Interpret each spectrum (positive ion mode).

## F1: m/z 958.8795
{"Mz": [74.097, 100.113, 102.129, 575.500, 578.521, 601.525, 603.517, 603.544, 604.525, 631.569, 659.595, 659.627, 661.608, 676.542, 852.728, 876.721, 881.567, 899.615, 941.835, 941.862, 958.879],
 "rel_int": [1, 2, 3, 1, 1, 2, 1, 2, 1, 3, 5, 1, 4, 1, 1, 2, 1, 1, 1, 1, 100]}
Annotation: Composition C61H116NO6+; not identified further. Class: Glycerolipids. (p = 1.00). RT = 13.9 min.
Fragment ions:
- 958.879 C61H116NO6+ (precursor)
- 941.862 C61H113O6+ (loss of NH3)
- 659.595 C43H79O4+
- 631.569 C41H75O4+
- 575.500 C37H67O4+

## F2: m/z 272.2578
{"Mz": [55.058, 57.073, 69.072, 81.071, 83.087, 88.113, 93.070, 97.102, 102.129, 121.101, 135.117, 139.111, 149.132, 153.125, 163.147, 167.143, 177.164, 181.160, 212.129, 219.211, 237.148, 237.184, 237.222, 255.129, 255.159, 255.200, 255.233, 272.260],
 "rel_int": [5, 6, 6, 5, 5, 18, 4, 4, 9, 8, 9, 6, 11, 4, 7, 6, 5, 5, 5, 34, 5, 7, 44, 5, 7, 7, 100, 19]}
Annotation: Composition C16H34NO2+; not identified further. (p = 1.00). RT = 16.4 min.
Fragment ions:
- 272.260 C16H34NO2+ (precursor)
- 255.233 C16H31O2+ (loss of NH3)
- 237.222 C16H29O+ (loss of H2O + NH3)
- 219.211 C16H27+ (loss of 2 H2O + NH3)
- 177.164 C13H21+ (loss of C3H13NO2)
- 149.132 C11H17+
- 135.117 C10H15+
- 121.101 C9H13+
- 97.102 C7H13+
- 93.070 C7H9+
- 83.087 C6H11+
- 81.071 C6H9+

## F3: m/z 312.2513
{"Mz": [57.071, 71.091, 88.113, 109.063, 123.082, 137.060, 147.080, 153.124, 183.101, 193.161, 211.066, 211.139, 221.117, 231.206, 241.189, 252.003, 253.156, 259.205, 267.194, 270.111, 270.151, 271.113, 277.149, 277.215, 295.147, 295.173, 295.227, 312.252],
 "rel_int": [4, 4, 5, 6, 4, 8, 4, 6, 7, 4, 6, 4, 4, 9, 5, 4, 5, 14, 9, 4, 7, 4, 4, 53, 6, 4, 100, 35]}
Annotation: Composition C18H34NO3+; not identified further. (p = 1.00). RT = 18.0 min.
Fragment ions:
- 312.252 C18H34NO3+ (precursor)
- 295.227 C18H31O3+ (loss of NH3)
- 277.215 C18H29O2+ (loss of H2O + NH3)
- 267.194 C16H27O3+ (loss of C2H7N)
- 259.205 C18H27O+ (loss of 2 H2O + NH3)
- 193.161 C13H21O+
- 183.101 C10H15O3+
- 137.060 C8H9O2+
Candidates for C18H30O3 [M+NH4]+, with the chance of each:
- 6-(5-octylfuran-2-yl)hexanoic acid, CCCCCCCCc1ccc(CCCCCC(=O)O)o1 (0.18)
- 8-(5-hexylfuran-2-yl)octanoic acid, CCCCCCc1ccc(CCCCCCCC(=O)O)o1 (0.03)
- none of these (0.79)

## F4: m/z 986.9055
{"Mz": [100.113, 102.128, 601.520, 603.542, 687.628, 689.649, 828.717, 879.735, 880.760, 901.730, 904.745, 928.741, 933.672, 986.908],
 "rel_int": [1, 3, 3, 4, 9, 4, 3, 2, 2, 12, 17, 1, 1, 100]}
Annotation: Precursor ion composition C63H120NO6+; no structure assigned. RT = 14.4 min.
Fragment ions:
- 986.908 C63H120NO6+ (precursor)
- 689.649 C45H85O4+
- 687.628 C45H83O4+
- 601.520 C39H69O4+
- 102.128 C6H16N+
- 100.113 C6H14N+

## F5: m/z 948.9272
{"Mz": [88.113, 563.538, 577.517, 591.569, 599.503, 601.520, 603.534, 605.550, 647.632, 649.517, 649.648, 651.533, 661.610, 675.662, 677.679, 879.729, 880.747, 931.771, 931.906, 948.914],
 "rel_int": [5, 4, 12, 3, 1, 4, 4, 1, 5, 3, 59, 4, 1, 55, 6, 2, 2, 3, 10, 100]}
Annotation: Best ion formula, uncertain: C61H122NO5+. RT = 12.0 min.
Fragment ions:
- 931.906 C61H119O5+ (loss of NH3)
- 677.679 C45H89O3+
- 675.662 C45H87O3+
- 649.648 C43H85O3+
- 647.632 C43H83O3+
- 591.569 C39H75O3+
- 563.538 C37H71O3+

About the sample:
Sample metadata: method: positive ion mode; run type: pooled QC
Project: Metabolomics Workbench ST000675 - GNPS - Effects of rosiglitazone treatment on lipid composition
Keywords: Metabolomics Workbench, ST000675, MS analysis
Repository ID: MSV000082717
